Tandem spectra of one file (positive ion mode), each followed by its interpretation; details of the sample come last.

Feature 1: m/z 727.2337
'121.0284' '7' (C7H5O2+)
'137.0600' '18' (C8H9O2+)
'143.0485' '4' (C10H7O+)
'161.0600' '8' (C10H9O2+)
'167.0702' '45' (C9H11O3+)
'175.0364' '5' (C8H8NaO3+)
'177.0544' '7' (C10H9O3+)
'191.0700' '19' (C11H11O3+)
'217.0865' '27' (C13H13O3+)
'307.0943' '5' (C17H16NaO4+)
'327.1223' '27' (C19H19O5+)
'332.1013' '5'
'337.1057' '6'
'339.1230' '22' (C20H19O5+)
'347.0874' '8'
'361.1030' '41'
'361.2339' '8'
'362.1116' '48' (C20H19NaO5+•)
'363.1190' '28' (C20H20NaO5+)
'369.1346' '7'
'377.0980' '40' (C20H18NaO6+)
'392.1232' '100' (C21H21NaO6+•)
'392.2084' '6'
'393.1295' '26'
'442.8658' '4'
'530.1541' '26' (C28H27NaO9+•)
'663.3477' '6'
'727.2350' '68' (C38H40NaO13+ precursor)
C38H40NaO13+; most likely C38H40O13 as [M+Na]+. No structure assigned. (p = 0.97). Elutes at 279 s.

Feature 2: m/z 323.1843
'67.0546' '21' (C5H7+)
'71.0858' '61' (C5H11+)
'79.0544' '21' (C6H7+)
'81.0338' '42' (C5H5O+)
'81.0697' '27' (C6H9+)
'93.0697' '30' (C7H9+)
'95.0856' '37' (C7H11+)
'99.0805' '57' (C6H11O+)
'107.0854' '21' (C8H11+)
'109.1011' '20' (C8H13+)
'119.0856' '23' (C9H11+)
'121.1012' '24' (C9H13+)
'123.0441' '37' (C7H7O2+)
'133.1014' '22' (C10H13+)
'135.0805' '21' (C9H11O+)
'137.0962' '25' (C9H13O+)
'143.0854' '22' (C11H11+)
'147.0805' '64' (C10H11O+)
'161.0963' '33' (C11H13O+)
'165.0911' '26' (C10H13O2+)
'171.0800' '25' (C12H11O+)
'179.1065' '76' (C11H15O2+)
'189.0914' '41' (C12H13O2+)
'207.1014' '100' (C12H15O3+)
'259.1693' '30' (C17H23O2+ loss of CH2O2 + H2O)
'287.1644' '29' (C18H23O3+ loss of 2 H2O)
'305.1740' '46' (C18H25O4+ loss of H2O)
'323.1833' '84' (C18H27O5+ precursor)
Ion formula C18H27O5+; adduct and structure open. (p = 1.00). Elutes at 289 s.

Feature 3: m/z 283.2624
'55.0547' '21' (C4H7+)
'57.0703' '19' (C4H9+)
'67.0545' '46' (C5H7+)
'69.0701' '77' (C5H9+)
'71.0494' '14' (C4H7O+)
'71.0858' '25' (C5H11+)
'79.0543' '17' (C6H7+)
'81.0700' '78' (C6H9+)
'83.0856' '33' (C6H11+)
'85.0649' '10' (C5H9O+)
'85.1013' '32' (C6H13+)
'93.0699' '41' (C7H9+)
'95.0855' '100' (C7H11+)
'97.0648' '21' (C6H9O+)
'97.1010' '21' (C7H13+)
'99.0804' '20' (C6H11O+)
'107.0854' '26' (C8H11+)
'109.1011' '44' (C8H13+)
'111.1167' '12' (C8H15+)
'113.0960' '33' (C7H13O+)
'121.1010' '34' (C9H13+)
'123.1167' '22' (C9H15+)
'135.1166' '45' (C10H15+)
'137.1324' '12' (C10H17+)
'139.1117' '11' (C9H15O+)
'149.1326' '12' (C11H17+)
'265.2524' '17' (C18H33O+ loss of H2O)
'283.2625' '24' (C18H35O2+ precursor)
C18H35O2+; most likely C18H34O2 as [M+H]+. No structure assigned. (p = 0.81). Elutes at 279 s.

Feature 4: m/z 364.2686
'55.0546' '13' (C4H7+)
'67.0547' '21' (C5H7+)
'81.0336' '13' (C5H5O+)
'81.0700' '28' (C6H9+)
'83.0855' '26' (C6H11+)
'93.0699' '15' (C7H9+)
'95.0856' '12' (C7H11+)
'97.1012' '60' (C7H13+)
'105.0696' '12' (C8H9+)
'107.0855' '33' (C8H11+)
'109.1011' '28' (C8H13+)
'121.1010' '13' (C9H13+)
'125.0960' '83' (C8H13O+)
'135.0798' '12' (C9H11O+)
'153.0909' '14' (C9H13O2+)
'155.1063' '18' (C9H15O2+)
'171.1013' '20' (C9H15O3+)
'173.1174' '45' (C9H17O3+)
'175.1116' '13' (C12H15O+)
'189.1120' '100' (C9H17O4+)
'205.0833' '15'
'217.1221' '25'
'263.1261' '21'
'273.1843' '15'
'277.2158' '65'
'301.1795' '12'
'319.1909' '13'
'347.1840' '18'
C18H38NO6+; most likely C18H34O6 as [M+NH4]+. No structure assigned. (p = 0.93). Elutes at 280 s.

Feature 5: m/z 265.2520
'55.0547' '12' (C4H7+)
'57.0704' '9' (C4H9+)
'67.0545' '69' (C5H7+)
'69.0702' '34' (C5H9+)
'71.0495' '10' (C4H7O+)
'71.0857' '11' (C5H11+)
'79.0543' '16' (C6H7+)
'81.0699' '94' (C6H9+)
'83.0855' '22' (C6H11+)
'85.0648' '11' (C5H9O+)
'93.0698' '30' (C7H9+)
'95.0854' '100' (C7H11+)
'97.0649' '8' (C6H9O+)
'97.1010' '11' (C7H13+)
'99.0804' '11' (C6H11O+)
'107.0854' '25' (C8H11+)
'109.1011' '48' (C8H13+)
'111.1172' '6' (C8H15+)
'121.1010' '34' (C9H13+)
'123.1166' '24' (C9H15+)
'133.1010' '6' (C10H13+)
'135.1166' '26' (C10H15+)
'137.1323' '21' (C10H17+)
'149.1323' '14' (C11H17+)
'163.1478' '10' (C12H19+)
'177.1639' '8' (C13H21+ loss of C5H12O)
'247.2416' '12' (C18H31+ loss of H2O)
'265.2531' '47' (C18H33O+ precursor)
Ion formula C18H33O+; adduct and structure open. (p = 1.00) May be an in-source fragment of scan 3. Elutes at 279 s.

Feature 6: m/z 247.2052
'67.0546' '35' (C5H7+)
'79.0544' '25' (C6H7+)
'81.0700' '73' (C6H9+)
'91.0541' '28' (C7H7+)
'93.0698' '88' (C7H9+)
'95.0855' '70' (C7H11+)
'105.0697' '37' (C8H9+)
'107.0854' '60' (C8H11+)
'109.1011' '48' (C8H13+)
'119.0856' '41' (C9H11+)
'121.1011' '87' (C9H13+)
'131.0858' '40' (C10H11+)
'133.1011' '52' (C10H13+)
'135.1167' '66' (C10H15+)
'145.1013' '64' (C11H13+)
'147.1167' '58' (C11H15+)
'149.1323' '43' (C11H17+ loss of C6H10O)
'159.0806' '31'
'159.1168' '67' (C12H15+ loss of C5H12O)
'161.1329' '27' (C12H17+ loss of C5H10O)
'163.1484' '25' (C12H19+ loss of C5H8O)
'173.1319' '49' (C13H17+ loss of C4H10O)
'187.1475' '30' (C14H19+ loss of C3H8O)
'189.1636' '35' (C14H21+ loss of C3H6O)
'201.1635' '100' (C15H21+ loss of C2H6O)
'215.0700' '31'
'229.1947' '59' (C17H25+ loss of H2O)
'247.2051' '94' (C17H27O+ precursor)
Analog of 2-Androstenone (CC12CCC3C(CCC4CC=CCC43C)C1CCC2=O); mass difference -26.0157, -C2H2. Likely C17H26O, observed as [M+H]+. Probably C2H2 fewer; the site is not known. The link is tentative. Elutes at 282 s.

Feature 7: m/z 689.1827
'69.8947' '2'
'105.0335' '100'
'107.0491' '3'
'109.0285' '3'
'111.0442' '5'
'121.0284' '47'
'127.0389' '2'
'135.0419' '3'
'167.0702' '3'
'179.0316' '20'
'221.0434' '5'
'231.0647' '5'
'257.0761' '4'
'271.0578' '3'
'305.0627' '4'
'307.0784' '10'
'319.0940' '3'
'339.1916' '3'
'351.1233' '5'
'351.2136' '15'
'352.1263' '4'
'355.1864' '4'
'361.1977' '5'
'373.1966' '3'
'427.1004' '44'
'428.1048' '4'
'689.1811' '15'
Not annotated. Elutes at 284 s.

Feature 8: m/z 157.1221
'55.0547' '46' (C4H7+)
'57.0340' '8' (C3H5O+)
'57.0703' '11' (C4H9+)
'67.0545' '14' (C5H7+ loss of C4H10O2)
'69.0338' '7' (C4H5O+ loss of C5H12O)
'69.0701' '100' (C5H9+ loss of C4H8O2)
'71.0494' '5' (C4H7O+ loss of C5H10O)
'71.0857' '17' (C5H11+ loss of C4H6O2)
'73.0650' '4' (C4H9O+ loss of C5H8O)
'74.9377' '12'
'79.0543' '25' (C6H7+ loss of C3H10O2)
'81.0700' '22' (C6H9+ loss of C3H8O2)
'83.0492' '61' (C5H7O+ loss of C4H10O)
'83.0855' '5' (C6H11+ loss of C3H6O2)
'93.0698' '45' (C7H9+ loss of C2H8O2)
'95.0854' '28' (C7H11+ loss of C2H6O2)
'97.0647' '31' (C6H9O+ loss of C3H8O)
'97.1011' '41' (C7H13+ loss of C2H4O2)
'99.0805' '6' (C6H11O+ loss of C3H6O)
'102.0911' '4'
'111.1166' '4' (C8H15+ loss of CH2O2)
'115.9639' '30'
'121.1010' '25' (C9H13+ loss of 2 H2O)
'129.0699' '6'
'133.9746' '9'
'139.1115' '48' (C9H15O+ loss of H2O)
'142.0774' '6'
'157.1220' '32' (C9H17O2+ precursor)
C9H17O2+; most likely C9H16O2 as [M+H]+. No structure assigned. Class: Lactones. (p = 0.92). Elutes at 281 s.
Ranked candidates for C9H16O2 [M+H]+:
Hept-trans-2-en-1-yl acetate, CCCCC=CCOC(C)=O: 0.07
hex-2-en-1-yl propanoate, CCCC=CCOC(=O)CC: 0.06
Delta-nonalactone, CCCCC1CCCC(=O)O1: 0.04
Allyl hexanoate, C=CCOC(=O)CCCCC: 0.03
other: 0.80

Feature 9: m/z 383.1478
'81.0700' '8' (C6H9+)
'87.0265' '7'
'95.0855' '9' (C7H11+)
'107.0488' '11' (C7H7O+)
'109.1012' '7' (C8H13+)
'121.0282' '37' (C7H5O2+)
'167.0702' '17' (C9H11O3+)
'217.0858' '49' (C13H13O3+)
'229.0856' '14' (C14H13O3+)
'231.1011' '16' (C14H15O3+)
'248.0830' '7' (C17H12O2+•)
'262.0988' '7' (C18H14O2+•)
'263.1061' '11' (C18H15O2+)
'276.0786' '8' (C18H12O3+•)
'290.0935' '7' (C19H14O3+•)
'291.1012' '21' (C19H15O3+ loss of C3H8O3)
'293.0810' '7' (C18H13O4+ loss of C4H10O2)
'305.0811' '9' (C19H13O4+ loss of C3H10O2)
'307.0947' '14'
'308.1039' '10' (C19H16O4+•)
'319.0969' '9' (C20H15O4+ loss of C2H8O2)
'323.1279' '16' (C20H19O4+ loss of C2H4O2)
'336.0995' '9' (C20H16O5+•)
'337.1060' '13' (C20H17O5+ loss of C2H6O)
'351.1227' '18' (C21H19O5+ loss of CH4O)
'353.1013' '17' (C20H17O6+ loss of C2H6)
'368.1256' '24' (C21H20O6+•)
'383.1501' '100' (C22H23O6+ precursor)
Ion formula C22H23O6+; adduct and structure open. (p = 0.98). Elutes at 282 s.

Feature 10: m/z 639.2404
'82.0340' '4'
'124.9662' '4'
'181.0495' '4' (C9H9O4+)
'205.0473' '100' (C9H10NaO4+)
'215.0670' '5' (C11H12NaO3+)
'216.0754' '23' (C11H13NaO3+•)
'218.0546' '18' (C10H11NaO4+•)
'219.0630' '6' (C10H12NaO4+)
'229.0835' '9' (C12H14NaO3+)
'232.0714' '7'
'249.0723' '6' (C11H14NaO5+)
'287.7783' '5'
'323.6659' '4'
'415.1353' '25' (C20H24NaO8+)
'429.1517' '29' (C21H26NaO8+)
'481.9530' '5'
'639.2394' '25' (C32H40NaO12+ precursor)
C32H40NaO12+; most likely C32H40O12 as [M+Na]+. No structure assigned. (p = 0.96). Elutes at 281 s.

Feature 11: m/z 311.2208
'55.0183' '30' (C3H3O+)
'55.0547' '36' (C4H7+)
'67.0545' '39' (C5H7+)
'71.0858' '31' (C5H11+)
'79.0544' '22' (C6H7+)
'81.0700' '47' (C6H9+)
'83.0856' '45' (C6H11+)
'91.0542' '19' (C7H7+)
'93.0699' '30' (C7H9+)
'95.0491' '28' (C6H7O+)
'95.0855' '50' (C7H11+)
'97.1012' '35' (C7H13+)
'99.0804' '33' (C6H11O+)
'107.0854' '27' (C8H11+)
'109.1011' '36' (C8H13+)
'111.0804' '88' (C7H11O+)
'119.0855' '19' (C9H11+)
'121.1011' '23' (C9H13+)
'125.0960' '36' (C8H13O+)
'137.0960' '24' (C9H13O+)
'139.1116' '23' (C9H15O+)
'151.1117' '21' (C10H15O+)
'163.1117' '60' (C11H15O+)
'195.1376' '20' (C12H19O2+)
'265.2159' '19' (C17H29O2+ loss of CH2O2)
'275.2002' '36' (C18H27O2+ loss of 2 H2O)
'293.2106' '100' (C18H29O3+ loss of H2O)
'311.2218' '20' (C18H31O4+ precursor)
Ion formula C18H31O4+; adduct and structure open. (p = 1.00). Elutes at 287 s.

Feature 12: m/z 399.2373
'55.0547' '17' (C4H7+)
'67.0546' '72' (C5H7+)
'79.0545' '8' (C6H7+)
'81.0701' '19' (C6H9+)
'83.0857' '25' (C6H11+)
'93.0699' '9' (C7H9+)
'95.0856' '12' (C7H11+)
'97.1012' '62' (C7H13+)
'107.0493' '15' (C7H7O+)
'107.0857' '16' (C8H11+)
'109.1011' '100' (C8H13+)
'111.0801' '7' (C7H11O+)
'119.0856' '8' (C9H11+)
'125.0960' '69' (C8H13O+)
'155.1067' '11' (C9H15O2+)
'167.0704' '46' (C9H11O3+)
'171.1016' '8' (C9H15O3+)
'173.1173' '18' (C9H17O3+)
'181.0494' '21' (C9H9O4+)
'189.1121' '44' (C9H17O4+)
'217.0862' '8' (C13H13O3+)
'227.1277' '22' (C12H19O4+)
'245.0812' '13'
'307.0951' '9'
'357.2054' '8'
'367.1174' '21'
'368.1229' '8'
'399.2375' '50' (C21H35O7+ precursor)
Ion formula C21H35O7+; adduct and structure open. (p = 0.94). Elutes at 290 s.

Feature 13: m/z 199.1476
'55.0547' '3'
'67.0545' '3'
'69.0702' '7' (C5H9+)
'74.0966' '32'
'79.0546' '3'
'81.0700' '6' (C6H9+)
'83.0856' '3'
'91.0542' '12' (C7H7+)
'93.0699' '5' (C7H9+)
'97.1012' '3'
'100.0757' '8'
'105.0698' '5' (C8H9+ loss of C7H10)
'117.0698' '9' (C9H9+ loss of C6H10)
'117.9595' '7'
'119.0854' '3'
'128.0620' '7'
'128.9502' '3'
'129.0698' '10' (C10H9+ loss of C5H10)
'131.0856' '3'
'135.1161' '3'
'143.0855' '82' (C11H11+ loss of C4H8)
'145.1017' '3'
'157.1013' '28' (C12H13+ loss of C3H6)
'158.1541' '6'
'171.0805' '7'
'171.1167' '12' (C13H15+ loss of C2H4)
'184.0518' '3'
'199.1481' '100' (C15H19+ precursor)
Ion formula C15H19+; adduct and structure open. (p = 1.00). Elutes at 285 s.

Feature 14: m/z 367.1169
'79.0544' '4' (C6H7+)
'81.0698' '4' (C6H9+)
'95.0856' '6' (C7H11+)
'107.0855' '6' (C8H11+)
'109.1010' '5'
'151.1116' '4'
'167.1069' '4'
'173.1322' '5'
'221.1149' '9'
'246.0665' '4'
'247.0754' '6' (C17H11O2+)
'261.0900' '14' (C18H13O2+)
'264.0774' '6'
'275.2001' '10'
'278.0911' '5'
'279.1227' '9'
'289.0854' '15' (C19H13O3+ loss of C2H6O3)
'292.0723' '6'
'293.1361' '7'
'297.1848' '5'
'307.0955' '21' (C19H15O4+ loss of C2H4O2)
'308.1015' '5'
'317.0805' '10' (C20H13O4+ loss of CH6O2)
'331.1891' '4'
'335.0910' '100' (C20H15O5+ loss of CH4O)
'336.0953' '15'
'349.1984' '7'
'367.1159' '26' (C21H19O6+ precursor)
Ion formula C21H19O6+; adduct and structure open. (p = 0.96). Elutes at 291 s.

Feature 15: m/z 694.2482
'107.0492' '6' (C7H7O+)
'121.0283' '56' (C7H5O2+)
'122.0317' '1'
'167.0702' '11' (C9H11O3+)
'201.0908' '4'
'205.0861' '2'
'229.0863' '12' (C14H13O3+)
'231.1011' '7' (C14H15O3+)
'245.0968' '2'
'263.1064' '5' (C18H15O2+)
'276.0768' '3'
'290.0934' '2'
'291.1005' '8' (C19H15O3+)
'308.1035' '4'
'319.0961' '4' (C20H15O4+)
'321.0749' '2'
'323.1267' '6' (C20H19O4+)
'336.0985' '4'
'337.1084' '4'
'350.1143' '3'
'351.1224' '12' (C21H19O5+)
'352.1284' '2'
'353.1015' '2'
'361.2002' '3'
'368.1256' '9'
'383.1487' '100' (C22H23O6+)
'384.1515' '11'
'521.1796' '2'
C36H40NO13+; most likely C36H36O13 as [M+NH4]+. No structure assigned. (p = 0.93). Elutes at 283 s.

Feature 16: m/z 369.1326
'219.0807' '2'
'231.0804' '3'
'235.0756' '2'
'237.0900' '2'
'247.0753' '2'
'248.0826' '4'
'249.0904' '3'
'261.0908' '2'
'263.1046' '2'
'265.0855' '11' (C17H13O3+)
'266.0916' '2'
'276.0778' '3'
'277.0849' '2'
'279.1010' '3'
'281.1364' '12'
'291.1009' '14' (C19H15O3+ loss of C2H6O3)
'292.1050' '2'
'293.0800' '4' (C18H13O4+ loss of C3H8O2)
'294.0873' '3'
'307.0955' '4'
'308.1024' '2'
'309.1113' '15' (C19H17O4+ loss of C2H4O2)
'310.1151' '2'
'319.0960' '12' (C20H15O4+ loss of CH6O2)
'322.0834' '2'
'337.1065' '100' (C20H17O5+ loss of CH4O)
'338.1114' '17'
'369.1325' '19' (C21H21O6+ precursor)
Ion formula C21H21O6+; adduct and structure open. (p = 1.00). Elutes at 283 s.

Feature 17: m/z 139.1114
'55.0183' '8' (C3H3O+ loss of C6H12)
'55.0547' '23' (C4H7+ loss of C5H8O)
'56.9652' '41'
'57.0339' '10' (C3H5O+ loss of C6H10)
'57.9352' '11'
'67.0545' '14' (C5H7+ loss of C4H8O)
'69.0337' '8' (C4H5O+ loss of C5H10)
'69.0702' '20' (C5H9+ loss of C4H6O)
'71.0493' '7' (C4H7O+ loss of C5H8)
'71.0858' '4' (C5H11+ loss of C4H4O)
'72.9374' '6'
'74.0966' '49'
'79.0544' '30' (C6H7+ loss of C3H8O)
'81.0700' '16' (C6H9+ loss of C3H6O)
'83.0492' '100' (C5H7O+ loss of C4H8)
'91.0540' '4'
'93.0698' '38' (C7H9+ loss of C2H6O)
'95.0492' '9' (C6H7O+ loss of C3H8)
'95.0855' '23' (C7H11+ loss of C2H4O)
'97.0647' '31' (C6H9O+ loss of C3H6)
'98.9612' '6'
'111.0804' '4'
'113.9635' '4'
'114.0890' '4'
'116.9719' '71'
'121.0283' '5'
'121.1010' '18' (C9H13+ loss of H2O)
'139.1116' '82' (C9H15O+ precursor)
Ion formula C9H15O+; adduct and structure open. (p = 1.00) Possibly an in-source product of scan 11. Elutes at 286 s.

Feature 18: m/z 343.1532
'81.0699' '8' (C6H9+)
'93.0699' '12' (C7H9+)
'95.0856' '19' (C7H11+)
'99.0805' '12' (C6H11O+)
'109.1013' '19' (C8H13+)
'121.0284' '15' (C7H5O2+)
'121.1009' '12' (C9H13+)
'125.0960' '13' (C8H13O+)
'131.0492' '12' (C9H7O+)
'137.0596' '25' (C8H9O2+)
'155.1061' '16' (C9H15O2+)
'161.0595' '26' (C10H9O2+)
'195.0803' '8' (C14H11O+)
'223.0749' '14' (C15H11O2+)
'251.0709' '15'
'255.1010' '19' (C16H15O3+ loss of C4H8O2)
'279.1374' '48' (C19H19O2+ loss of CH2O2 + H2O)
'281.1534' '13' (C19H21O2+ loss of CH2O3)
'283.0960' '30' (C17H15O4+ loss of C3H8O)
'284.1023' '12'
'297.1476' '100' (C19H21O3+ loss of CH2O2)
'298.1507' '14'
'300.0991' '36' (C17H16O5+•)
'311.0909' '17'
'315.1222' '26' (C18H19O5+ loss of C2H4)
'325.1063' '15'
'325.1437' '79' (C20H21O4+ loss of H2O)
'343.1522' '22' (C20H23O5+ precursor)
Ion formula C20H23O5+; adduct and structure open. (p = 0.99). Elutes at 291 s.

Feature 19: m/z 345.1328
'107.0491' '3'
'121.0283' '62' (C7H5O2+)
'131.0490' '20' (C9H7O+)
'137.0598' '3'
'159.0444' '4'
'167.0706' '3'
'181.0497' '8' (C9H9O4+)
'191.0701' '28' (C11H11O3+)
'210.0673' '3'
'225.0912' '7' (C15H13O2+)
'235.0754' '2'
'238.0625' '3'
'253.0853' '8' (C16H13O3+ loss of C3H8O3)
'253.1574' '3'
'267.1009' '6' (C17H15O3+ loss of C2H6O3)
'270.0898' '4'
'281.0807' '4' (C17H13O4+ loss of C2H8O2)
'283.0959' '2'
'284.1037' '4'
'285.1115' '11' (C17H17O4+ loss of C2H4O2)
'295.0961' '15' (C18H15O4+ loss of CH6O2)
'298.0841' '3'
'299.0915' '6' (C17H15O5+ loss of C2H6O)
'299.1633' '6'
'313.1063' '100' (C18H17O5+ loss of CH4O)
'314.1123' '18'
'327.1587' '5'
'345.1323' '23' (C19H21O6+ precursor)
Ion formula C19H21O6+; adduct and structure open. (p = 0.99). Elutes at 279 s.

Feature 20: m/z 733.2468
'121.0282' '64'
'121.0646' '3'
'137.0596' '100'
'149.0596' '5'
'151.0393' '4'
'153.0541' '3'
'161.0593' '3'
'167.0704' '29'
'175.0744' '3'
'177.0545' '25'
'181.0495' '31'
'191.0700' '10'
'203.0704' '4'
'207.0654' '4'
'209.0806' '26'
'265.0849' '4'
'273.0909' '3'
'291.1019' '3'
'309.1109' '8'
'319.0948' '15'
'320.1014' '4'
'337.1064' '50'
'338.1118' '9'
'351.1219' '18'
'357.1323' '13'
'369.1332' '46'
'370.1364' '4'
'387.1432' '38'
Unassigned. Elutes at 287 s.

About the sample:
MS platform: Q Exactive
Preparation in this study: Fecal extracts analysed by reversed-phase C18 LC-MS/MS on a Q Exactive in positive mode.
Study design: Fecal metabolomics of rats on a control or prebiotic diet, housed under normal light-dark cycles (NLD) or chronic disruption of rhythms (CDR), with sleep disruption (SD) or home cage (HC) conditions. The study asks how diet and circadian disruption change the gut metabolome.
Sample metadata: run type: medium control
Title: ONR Primary - Rat - fecal
